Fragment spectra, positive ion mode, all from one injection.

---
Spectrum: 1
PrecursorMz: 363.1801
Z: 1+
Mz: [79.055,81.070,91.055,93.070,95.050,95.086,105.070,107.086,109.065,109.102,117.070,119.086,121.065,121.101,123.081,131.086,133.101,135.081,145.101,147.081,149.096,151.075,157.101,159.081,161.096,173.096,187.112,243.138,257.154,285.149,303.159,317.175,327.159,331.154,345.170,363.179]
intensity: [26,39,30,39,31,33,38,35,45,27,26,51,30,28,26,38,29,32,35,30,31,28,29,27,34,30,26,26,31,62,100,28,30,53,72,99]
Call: Ion C20H27O6+, likely [M+H]+ of C20H26O6; structure open. Confidence 0.83. Retention time: 8.1 min.
Assigned peaks: 79.055 = C6H7+; 81.070 = C6H9+; 91.055 = C7H7+; 93.070 = C7H9+; 95.050 = C6H7O+; 95.086 = C7H11+; 105.070 = C8H9+; 107.086 = C8H11+; 109.065 = C7H9O+; 109.102 = C8H13+; 117.070 = C9H9+; 119.086 = C9H11+; 121.065 = C8H9O+; 123.081 = C8H11O+; 147.081 = C10H11O+; 151.075 = C9H11O2+; 157.101 = C12H13+; 159.081 = C11H11O+; 161.096 = C11H13O+; 173.096 = C12H13O+; 187.112 = C13H15O+; 243.138 = C16H19O2+; 257.154 = C17H21O2+; 285.149 = C18H21O3+; 303.159 = C18H23O4+; 317.175 = C19H25O4+; 327.159 = C20H23O4+; 331.154 = C19H23O5+; 345.170 = C20H25O5+; 363.179 = precursor

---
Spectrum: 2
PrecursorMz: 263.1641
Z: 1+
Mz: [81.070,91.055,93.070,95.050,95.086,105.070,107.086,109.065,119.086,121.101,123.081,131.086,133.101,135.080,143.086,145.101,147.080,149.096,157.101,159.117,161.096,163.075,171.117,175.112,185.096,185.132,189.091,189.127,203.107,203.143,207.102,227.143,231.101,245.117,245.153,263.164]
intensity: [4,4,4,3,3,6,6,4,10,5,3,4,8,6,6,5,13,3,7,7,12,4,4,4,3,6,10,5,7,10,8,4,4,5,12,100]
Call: Level 3: related to the [M+H]+ ion of Damsin, C=C1C(=O)OC2C1CCC(C)C1CCC(=O)C12C, with +CH2 (+14.0157 Da). 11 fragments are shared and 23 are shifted. So [M+H]+ of C16H22O3. The link is tentative. Retention time: 8.1 min.
Assigned peaks: 81.070 = C6H9+; 91.055 = C7H7+; 93.070 = C7H9+; 95.086 = C7H11+; 105.070 = C8H9+; 107.086 = C8H11+; 109.065 = C7H9O+; 119.086 = C9H11+; 123.081 = C8H11O+; 143.086 = C11H11+; 147.080 = C10H11O+; 157.101 = C12H13+; 159.117 = C12H15+; 161.096 = C11H13O+; 171.117 = C13H15+; 175.112 = C12H15O+; 185.096 = C13H13O+; 185.132 = C14H17+; 189.091 = C12H13O2+; 189.127 = C13H17O+; 203.107 = C13H15O2+; 203.143 = C14H19O+; 227.143 = C16H19O+; 245.153 = C16H21O2+; 263.164 = precursor

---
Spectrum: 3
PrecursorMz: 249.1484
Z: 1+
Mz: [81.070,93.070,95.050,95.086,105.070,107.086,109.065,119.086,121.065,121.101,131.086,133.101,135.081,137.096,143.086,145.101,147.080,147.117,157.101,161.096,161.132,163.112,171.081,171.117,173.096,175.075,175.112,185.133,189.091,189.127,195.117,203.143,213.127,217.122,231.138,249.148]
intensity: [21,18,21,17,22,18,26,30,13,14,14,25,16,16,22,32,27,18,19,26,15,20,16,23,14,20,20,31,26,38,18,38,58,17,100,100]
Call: Ion formula C15H21O3+; adduct and structure open. Confidence 1.00. Retention time: 8.1 min.
Assigned peaks: 81.070 = C6H9+; 93.070 = C7H9+; 95.050 = C6H7O+; 95.086 = C7H11+; 105.070 = C8H9+; 107.086 = C8H11+; 109.065 = C7H9O+; 119.086 = C9H11+; 121.065 = C8H9O+; 137.096 = C9H13O+; 143.086 = C11H11+; 147.080 = C10H11O+; 147.117 = C11H15+; 157.101 = C12H13+; 161.096 = C11H13O+; 161.132 = C12H17+; 163.112 = C11H15O+; 171.081 = C12H11O+; 171.117 = C13H15+; 173.096 = C12H13O+; 175.075 = C11H11O2+; 175.112 = C12H15O+; 185.133 = C14H17+; 189.091 = C12H13O2+; 189.127 = C13H17O+; 195.117 = C15H15+; 203.143 = C14H19O+; 213.127 = C15H17O+; 217.122 = C14H17O2+; 231.138 = C15H19O2+; 249.148 = precursor

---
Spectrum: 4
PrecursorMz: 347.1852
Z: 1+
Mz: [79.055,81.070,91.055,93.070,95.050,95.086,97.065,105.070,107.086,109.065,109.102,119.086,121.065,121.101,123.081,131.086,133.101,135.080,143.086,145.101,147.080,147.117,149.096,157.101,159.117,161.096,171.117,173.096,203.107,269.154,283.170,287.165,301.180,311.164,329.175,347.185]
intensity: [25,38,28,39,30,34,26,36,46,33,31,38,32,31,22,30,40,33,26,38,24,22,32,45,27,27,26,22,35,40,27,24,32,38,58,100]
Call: Ion formula C20H27O5+; adduct and structure open. Confidence 1.00. Retention time: 8.2 min.
Assigned peaks: 79.055 = C6H7+; 81.070 = C6H9+; 91.055 = C7H7+; 93.070 = C7H9+; 95.050 = C6H7O+; 95.086 = C7H11+; 97.065 = C6H9O+; 105.070 = C8H9+; 107.086 = C8H11+; 109.065 = C7H9O+; 109.102 = C8H13+; 119.086 = C9H11+; 121.065 = C8H9O+; 123.081 = C8H11O+; 143.086 = C11H11+; 147.080 = C10H11O+; 147.117 = C11H15+; 157.101 = C12H13+; 159.117 = C12H15+; 161.096 = C11H13O+; 171.117 = C13H15+; 173.096 = C12H13O+; 203.107 = C13H15O2+; 269.154 = C18H21O2+; 283.170 = C19H23O2+; 287.165 = C18H23O3+; 301.180 = C19H25O3+; 311.164 = C20H23O3+; 329.175 = C20H25O4+; 347.185 = precursor

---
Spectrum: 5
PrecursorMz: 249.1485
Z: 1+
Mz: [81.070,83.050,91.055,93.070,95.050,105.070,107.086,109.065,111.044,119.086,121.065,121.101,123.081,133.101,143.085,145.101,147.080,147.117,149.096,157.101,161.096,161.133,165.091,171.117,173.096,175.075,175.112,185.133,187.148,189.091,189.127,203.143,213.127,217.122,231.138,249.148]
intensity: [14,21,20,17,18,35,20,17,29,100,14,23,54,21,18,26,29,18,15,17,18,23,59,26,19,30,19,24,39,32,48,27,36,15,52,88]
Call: Ion C15H21O3+, likely [M+H]+ of C15H20O3; structure open. Confidence 0.78. Retention time: 8.2 min.
Assigned peaks: 81.070 = C6H9+; 83.050 = C5H7O+; 91.055 = C7H7+; 93.070 = C7H9+; 95.050 = C6H7O+; 105.070 = C8H9+; 107.086 = C8H11+; 109.065 = C7H9O+; 111.044 = C6H7O2+; 119.086 = C9H11+; 121.065 = C8H9O+; 123.081 = C8H11O+; 143.085 = C11H11+; 147.080 = C10H11O+; 147.117 = C11H15+; 157.101 = C12H13+; 161.096 = C11H13O+; 161.133 = C12H17+; 165.091 = C10H13O2+; 171.117 = C13H15+; 173.096 = C12H13O+; 175.075 = C11H11O2+; 175.112 = C12H15O+; 185.133 = C14H17+; 187.148 = C14H19+; 189.091 = C12H13O2+; 189.127 = C13H17O+; 203.143 = C14H19O+; 213.127 = C15H17O+; 217.122 = C14H17O2+; 231.138 = C15H19O2+; 249.148 = precursor

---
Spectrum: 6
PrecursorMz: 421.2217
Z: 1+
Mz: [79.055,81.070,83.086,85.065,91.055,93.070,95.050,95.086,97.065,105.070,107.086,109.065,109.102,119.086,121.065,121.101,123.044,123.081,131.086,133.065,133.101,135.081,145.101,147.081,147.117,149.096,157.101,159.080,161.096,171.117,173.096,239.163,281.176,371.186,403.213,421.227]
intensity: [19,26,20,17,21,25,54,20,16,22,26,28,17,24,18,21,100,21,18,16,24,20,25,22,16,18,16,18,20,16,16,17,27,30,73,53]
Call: No annotation. Retention time: 8.1 min.

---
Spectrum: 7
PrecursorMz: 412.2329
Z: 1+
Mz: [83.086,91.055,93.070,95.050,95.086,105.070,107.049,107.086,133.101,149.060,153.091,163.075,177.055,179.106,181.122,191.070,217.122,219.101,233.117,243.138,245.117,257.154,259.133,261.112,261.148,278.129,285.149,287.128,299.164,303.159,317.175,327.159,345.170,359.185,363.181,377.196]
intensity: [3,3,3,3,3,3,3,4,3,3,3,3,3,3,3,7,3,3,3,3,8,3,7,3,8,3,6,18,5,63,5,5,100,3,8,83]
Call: Ion C21H34NO7+, likely [M+NH4]+ of C21H30O7; structure open. Confidence 0.91. Retention time: 8.1 min.
Assigned peaks: 191.070 = C11H11O3+; 261.148 = C16H21O3+; 285.149 = C18H21O3+; 299.164 = C19H23O3+; 303.159 = C18H23O4+; 317.175 = C19H25O4+; 327.159 = C20H23O4+; 345.170 = C20H25O5+; 363.181 = C20H27O6+; 377.196 = C21H29O6+

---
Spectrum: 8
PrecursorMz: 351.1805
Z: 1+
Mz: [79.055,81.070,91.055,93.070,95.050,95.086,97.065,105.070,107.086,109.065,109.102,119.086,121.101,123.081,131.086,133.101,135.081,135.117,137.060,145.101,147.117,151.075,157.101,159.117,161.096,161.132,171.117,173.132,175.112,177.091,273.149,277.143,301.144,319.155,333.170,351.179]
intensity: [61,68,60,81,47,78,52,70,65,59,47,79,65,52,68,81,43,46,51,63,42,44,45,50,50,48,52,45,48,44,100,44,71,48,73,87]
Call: Ion formula C19H27O6+; adduct and structure open. Confidence 0.98. Retention time: 8.2 min.
Assigned peaks: 79.055 = C6H7+; 81.070 = C6H9+; 91.055 = C7H7+; 93.070 = C7H9+; 95.050 = C6H7O+; 95.086 = C7H11+; 97.065 = C6H9O+; 105.070 = C8H9+; 107.086 = C8H11+; 109.065 = C7H9O+; 109.102 = C8H13+; 119.086 = C9H11+; 123.081 = C8H11O+; 135.117 = C10H15+; 137.060 = C8H9O2+; 147.117 = C11H15+; 151.075 = C9H11O2+; 157.101 = C12H13+; 159.117 = C12H15+; 161.096 = C11H13O+; 161.132 = C12H17+; 171.117 = C13H15+; 173.132 = C13H17+; 175.112 = C12H15O+; 177.091 = C11H13O2+; 273.149 = C17H21O3+; 277.143 = C16H21O4+; 301.144 = C18H21O4+; 319.155 = C18H23O5+; 333.170 = C19H25O5+; 351.179 = precursor

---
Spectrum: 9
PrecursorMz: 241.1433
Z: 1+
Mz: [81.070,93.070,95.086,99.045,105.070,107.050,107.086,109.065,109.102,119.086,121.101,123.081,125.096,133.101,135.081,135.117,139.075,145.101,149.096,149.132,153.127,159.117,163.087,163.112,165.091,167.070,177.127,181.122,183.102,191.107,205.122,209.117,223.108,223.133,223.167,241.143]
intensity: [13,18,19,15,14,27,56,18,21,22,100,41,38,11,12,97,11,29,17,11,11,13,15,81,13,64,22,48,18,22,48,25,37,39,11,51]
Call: Ion C13H21O4+, likely [M+H]+ of C13H20O4; structure open. Confidence 0.94. Retention time: 8.2 min.
Assigned peaks: 81.070 = C6H9+; 93.070 = C7H9+; 95.086 = C7H11+; 99.045 = C5H7O2+; 105.070 = C8H9+; 107.050 = C7H7O+; 107.086 = C8H11+; 109.065 = C7H9O+; 109.102 = C8H13+; 119.086 = C9H11+; 123.081 = C8H11O+; 125.096 = C8H13O+; 135.117 = C10H15+; 139.075 = C8H11O2+; 149.132 = C11H17+; 153.127 = C10H17O+; 159.117 = C12H15+; 163.112 = C11H15O+; 165.091 = C10H13O2+; 167.070 = C9H11O3+; 177.127 = C12H17O+; 181.122 = C11H17O2+; 183.102 = C10H15O3+; 191.107 = C12H15O2+; 205.122 = C13H17O2+; 209.117 = C12H17O3+; 223.133 = C13H19O3+; 241.143 = precursor

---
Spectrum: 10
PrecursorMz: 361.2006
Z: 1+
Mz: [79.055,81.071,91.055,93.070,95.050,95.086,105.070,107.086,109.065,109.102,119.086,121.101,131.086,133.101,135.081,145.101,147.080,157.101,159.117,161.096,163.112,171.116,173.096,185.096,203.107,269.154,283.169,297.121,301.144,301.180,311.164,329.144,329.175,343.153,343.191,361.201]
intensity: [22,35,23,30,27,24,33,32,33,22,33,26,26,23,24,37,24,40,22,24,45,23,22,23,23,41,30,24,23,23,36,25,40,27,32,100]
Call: Ion formula C21H29O5+; adduct and structure open. Confidence 1.00. Retention time: 8.1 min.
Assigned peaks: 79.055 = C6H7+; 81.071 = C6H9+; 91.055 = C7H7+; 93.070 = C7H9+; 95.050 = C6H7O+; 95.086 = C7H11+; 105.070 = C8H9+; 107.086 = C8H11+; 109.065 = C7H9O+; 109.102 = C8H13+; 119.086 = C9H11+; 147.080 = C10H11O+; 157.101 = C12H13+; 159.117 = C12H15+; 161.096 = C11H13O+; 163.112 = C11H15O+; 173.096 = C12H13O+; 185.096 = C13H13O+; 203.107 = C13H15O2+; 269.154 = C18H21O2+; 283.169 = C19H23O2+; 301.144 = C18H21O4+; 301.180 = C19H25O3+; 311.164 = C20H23O3+; 329.175 = C20H25O4+; 343.191 = C21H27O4+; 361.201 = precursor

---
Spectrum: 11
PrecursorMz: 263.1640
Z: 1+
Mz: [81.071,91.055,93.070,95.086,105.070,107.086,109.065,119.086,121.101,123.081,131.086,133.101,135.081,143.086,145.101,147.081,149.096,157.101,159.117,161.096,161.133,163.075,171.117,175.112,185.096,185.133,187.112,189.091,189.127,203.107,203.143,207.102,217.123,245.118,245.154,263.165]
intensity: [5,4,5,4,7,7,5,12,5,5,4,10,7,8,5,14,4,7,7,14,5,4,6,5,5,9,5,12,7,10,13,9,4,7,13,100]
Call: Level 3: related to the [M+H]+ ion of Damsin, C=C1C(=O)OC2C1CCC(C)C1CCC(=O)C12C, with +CH2 (+14.0157 Da). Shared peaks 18, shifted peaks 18. Formula C16H22O3, [M+H]+. Suggests one more CH2 (methylated form or homolog). The link is tentative. Retention time: 8.0 min.
Assigned peaks: 81.071 = C6H9+; 91.055 = C7H7+; 93.070 = C7H9+; 95.086 = C7H11+; 105.070 = C8H9+; 107.086 = C8H11+; 109.065 = C7H9O+; 119.086 = C9H11+; 123.081 = C8H11O+; 143.086 = C11H11+; 147.081 = C10H11O+; 157.101 = C12H13+; 159.117 = C12H15+; 161.096 = C11H13O+; 161.133 = C12H17+; 171.117 = C13H15+; 175.112 = C12H15O+; 185.096 = C13H13O+; 185.133 = C14H17+; 187.112 = C13H15O+; 189.091 = C12H13O2+; 189.127 = C13H17O+; 203.107 = C13H15O2+; 203.143 = C14H19O+; 245.154 = C16H21O2+; 263.165 = precursor

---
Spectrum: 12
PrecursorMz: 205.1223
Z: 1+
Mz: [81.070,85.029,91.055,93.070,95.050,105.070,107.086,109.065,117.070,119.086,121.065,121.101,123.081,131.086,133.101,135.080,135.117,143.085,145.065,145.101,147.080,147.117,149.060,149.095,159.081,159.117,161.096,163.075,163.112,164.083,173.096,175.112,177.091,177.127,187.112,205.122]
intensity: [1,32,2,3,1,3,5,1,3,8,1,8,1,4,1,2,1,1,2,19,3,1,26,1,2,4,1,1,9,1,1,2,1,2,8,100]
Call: Ion formula C13H17O2+; adduct and structure open. Confidence 1.00. Retention time: 8.1 min.
Assigned peaks: 85.029 = C4H5O2+; 91.055 = C7H7+; 93.070 = C7H9+; 105.070 = C8H9+; 107.086 = C8H11+; 117.070 = C9H9+; 119.086 = C9H11+; 135.117 = C10H15+; 145.065 = C10H9O+; 147.080 = C10H11O+; 149.060 = C9H9O2+; 159.081 = C11H11O+; 159.117 = C12H15+; 161.096 = C11H13O+; 163.075 = C10H11O2+; 163.112 = C11H15O+; 175.112 = C12H15O+; 177.091 = C11H13O2+; 177.127 = C12H17O+; 187.112 = C13H15O+; 205.122 = precursor

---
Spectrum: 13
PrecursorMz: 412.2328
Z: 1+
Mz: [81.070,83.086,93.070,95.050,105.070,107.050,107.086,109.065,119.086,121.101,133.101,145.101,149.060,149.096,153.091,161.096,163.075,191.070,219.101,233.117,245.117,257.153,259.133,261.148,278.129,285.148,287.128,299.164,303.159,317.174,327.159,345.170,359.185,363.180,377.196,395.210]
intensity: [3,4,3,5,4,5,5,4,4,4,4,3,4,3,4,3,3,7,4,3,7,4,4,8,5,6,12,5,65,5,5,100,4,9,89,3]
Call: Ion C21H34NO7+, likely [M+NH4]+ of C21H30O7; structure open. Confidence 0.92. Retention time: 8.2 min.
Assigned peaks: 83.086 = C6H11+; 95.050 = C6H7O+; 107.050 = C7H7O+; 107.086 = C8H11+; 119.086 = C9H11+; 191.070 = C11H11O3+; 261.148 = C16H21O3+; 285.148 = C18H21O3+; 299.164 = C19H23O3+; 303.159 = C18H23O4+; 317.174 = C19H25O4+; 327.159 = C20H23O4+; 345.170 = C20H25O5+; 359.185 = C21H27O5+; 363.180 = C20H27O6+; 377.196 = C21H29O6+

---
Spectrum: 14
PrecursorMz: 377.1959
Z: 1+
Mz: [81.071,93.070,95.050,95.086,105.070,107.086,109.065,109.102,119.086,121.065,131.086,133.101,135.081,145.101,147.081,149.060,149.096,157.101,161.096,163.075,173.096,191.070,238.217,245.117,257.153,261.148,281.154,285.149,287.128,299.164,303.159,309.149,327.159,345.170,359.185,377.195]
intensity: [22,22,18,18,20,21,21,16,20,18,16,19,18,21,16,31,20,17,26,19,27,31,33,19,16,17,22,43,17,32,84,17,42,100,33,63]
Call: Ion formula C21H29O6+; adduct and structure open. Confidence 1.00. Retention time: 8.2 min.
Assigned peaks: 81.071 = C6H9+; 93.070 = C7H9+; 95.050 = C6H7O+; 95.086 = C7H11+; 105.070 = C8H9+; 107.086 = C8H11+; 109.065 = C7H9O+; 109.102 = C8H13+; 119.086 = C9H11+; 121.065 = C8H9O+; 147.081 = C10H11O+; 149.060 = C9H9O2+; 157.101 = C12H13+; 161.096 = C11H13O+; 163.075 = C10H11O2+; 173.096 = C12H13O+; 191.070 = C11H11O3+; 245.117 = C15H17O3+; 257.153 = C17H21O2+; 261.148 = C16H21O3+; 281.154 = C19H21O2+; 285.149 = C18H21O3+; 287.128 = C17H19O4+; 299.164 = C19H23O3+; 303.159 = C18H23O4+; 309.149 = C20H21O3+; 327.159 = C20H23O4+; 345.170 = C20H25O5+; 359.185 = C21H27O5+; 377.195 = precursor

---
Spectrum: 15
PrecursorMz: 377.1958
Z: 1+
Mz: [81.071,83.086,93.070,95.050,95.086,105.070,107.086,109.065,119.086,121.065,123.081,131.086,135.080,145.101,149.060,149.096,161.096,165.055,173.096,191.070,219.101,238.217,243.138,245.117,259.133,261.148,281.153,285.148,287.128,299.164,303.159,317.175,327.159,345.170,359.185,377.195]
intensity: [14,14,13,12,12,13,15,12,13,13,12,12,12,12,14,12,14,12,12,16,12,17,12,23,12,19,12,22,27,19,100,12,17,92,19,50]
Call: Ion formula C21H29O6+; adduct and structure open. Confidence 1.00. Retention time: 8.1 min.
Assigned peaks: 81.071 = C6H9+; 83.086 = C6H11+; 93.070 = C7H9+; 95.050 = C6H7O+; 95.086 = C7H11+; 105.070 = C8H9+; 107.086 = C8H11+; 109.065 = C7H9O+; 119.086 = C9H11+; 121.065 = C8H9O+; 123.081 = C8H11O+; 149.060 = C9H9O2+; 161.096 = C11H13O+; 165.055 = C9H9O3+; 173.096 = C12H13O+; 191.070 = C11H11O3+; 219.101 = C13H15O3+; 243.138 = C16H19O2+; 245.117 = C15H17O3+; 259.133 = C16H19O3+; 261.148 = C16H21O3+; 281.153 = C19H21O2+; 285.148 = C18H21O3+; 287.128 = C17H19O4+; 299.164 = C19H23O3+; 303.159 = C18H23O4+; 317.175 = C19H25O4+; 327.159 = C20H23O4+; 345.170 = C20H25O5+; 359.185 = C21H27O5+; 377.195 = precursor

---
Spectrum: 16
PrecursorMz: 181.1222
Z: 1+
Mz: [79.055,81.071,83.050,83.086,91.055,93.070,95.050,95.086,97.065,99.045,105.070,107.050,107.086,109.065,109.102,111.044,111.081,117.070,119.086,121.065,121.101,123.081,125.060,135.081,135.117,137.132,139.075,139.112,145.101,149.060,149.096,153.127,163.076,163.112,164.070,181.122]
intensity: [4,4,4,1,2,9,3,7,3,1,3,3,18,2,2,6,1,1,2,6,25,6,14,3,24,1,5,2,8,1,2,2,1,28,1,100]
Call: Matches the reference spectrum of Dihydroactinidiolide. Formula C11H16O2, ion [M+H]+, structure C1CCC2(C)OC(=O)C=C2C1(C)C. Compound class: Benzofurans. Retention time: 8.1 min.
Assigned peaks: 79.055 = C6H7+; 81.071 = C6H9+; 83.086 = C6H11+; 91.055 = C7H7+; 93.070 = C7H9+; 95.086 = C7H11+; 97.065 = C6H9O+; 105.070 = C8H9+; 107.050 = C7H7O+; 107.086 = C8H11+; 109.102 = C8H13+; 111.044 = C6H7O2+; 119.086 = C9H11+; 121.065 = C8H9O+; 123.081 = C8H11O+; 125.060 = C7H9O2+; 135.117 = C10H15+; 137.132 = C10H17+; 139.075 = C8H11O2+; 153.127 = C10H17O+; 163.112 = C11H15O+; 181.122 = precursor

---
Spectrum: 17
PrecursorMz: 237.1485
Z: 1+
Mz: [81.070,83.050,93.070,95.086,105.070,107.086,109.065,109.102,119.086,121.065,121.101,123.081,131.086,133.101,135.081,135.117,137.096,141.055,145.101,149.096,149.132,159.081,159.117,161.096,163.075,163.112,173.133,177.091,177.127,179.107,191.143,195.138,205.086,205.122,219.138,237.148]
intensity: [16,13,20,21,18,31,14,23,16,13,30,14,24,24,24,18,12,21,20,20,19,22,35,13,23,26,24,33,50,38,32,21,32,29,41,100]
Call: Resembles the [M+H-H2O]+ spectrum of Walleminone (C=C1CC(O)C(O)C(C)C(=O)CC2C1CC2(C)C, m/z 235.1693); the precursor differs by +O -CH2. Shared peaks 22, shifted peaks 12. That gives C14H21O3+. The link is tentative. Retention time: 8.2 min.
Assigned peaks: 81.070 = C6H9+; 83.050 = C5H7O+; 93.070 = C7H9+; 95.086 = C7H11+; 105.070 = C8H9+; 107.086 = C8H11+; 109.065 = C7H9O+; 109.102 = C8H13+; 119.086 = C9H11+; 121.065 = C8H9O+; 123.081 = C8H11O+; 135.117 = C10H15+; 137.096 = C9H13O+; 159.081 = C11H11O+; 159.117 = C12H15+; 161.096 = C11H13O+; 163.075 = C10H11O2+; 163.112 = C11H15O+; 173.133 = C13H17+; 177.091 = C11H13O2+; 177.127 = C12H17O+; 179.107 = C11H15O2+; 191.143 = C13H19O+; 219.138 = C14H19O2+; 237.148 = precursor

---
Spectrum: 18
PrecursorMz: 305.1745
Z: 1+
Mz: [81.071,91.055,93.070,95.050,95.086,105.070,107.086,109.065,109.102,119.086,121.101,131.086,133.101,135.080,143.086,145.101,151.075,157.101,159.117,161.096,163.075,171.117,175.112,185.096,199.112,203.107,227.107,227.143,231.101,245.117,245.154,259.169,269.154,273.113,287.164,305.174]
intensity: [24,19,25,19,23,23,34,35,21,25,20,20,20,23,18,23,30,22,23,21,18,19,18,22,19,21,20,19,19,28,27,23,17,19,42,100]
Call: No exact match. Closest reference: parthenolide, C=C1C(=O)OC2C1CCC(C)=CCCC1(C)OC21 ([M+H]+ 249.1485), shifted by +56.0262 (+C3H4O). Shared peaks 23, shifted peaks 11. Likely C18H24O4, observed as [M+H]+. Treat the relationship as a lead only. Retention time: 8.0 min.
Assigned peaks: 81.071 = C6H9+; 91.055 = C7H7+; 93.070 = C7H9+; 95.086 = C7H11+; 105.070 = C8H9+; 107.086 = C8H11+; 109.065 = C7H9O+; 109.102 = C8H13+; 119.086 = C9H11+; 143.086 = C11H11+; 151.075 = C9H11O2+; 157.101 = C12H13+; 159.117 = C12H15+; 161.096 = C11H13O+; 171.117 = C13H15+; 175.112 = C12H15O+; 185.096 = C13H13O+; 199.112 = C14H15O+; 203.107 = C13H15O2+; 227.107 = C15H15O2+; 227.143 = C16H19O+; 231.101 = C14H15O3+; 245.117 = C15H17O3+; 245.154 = C16H21O2+; 259.169 = C17H23O2+; 269.154 = C18H21O2+; 287.164 = C18H23O3+; 305.174 = precursor

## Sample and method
Source given for the study: environmental samples
MS platform: Q Exactive
Material: seawater dissolved organic matter
Method: IODA acquisition, positive mode
Title: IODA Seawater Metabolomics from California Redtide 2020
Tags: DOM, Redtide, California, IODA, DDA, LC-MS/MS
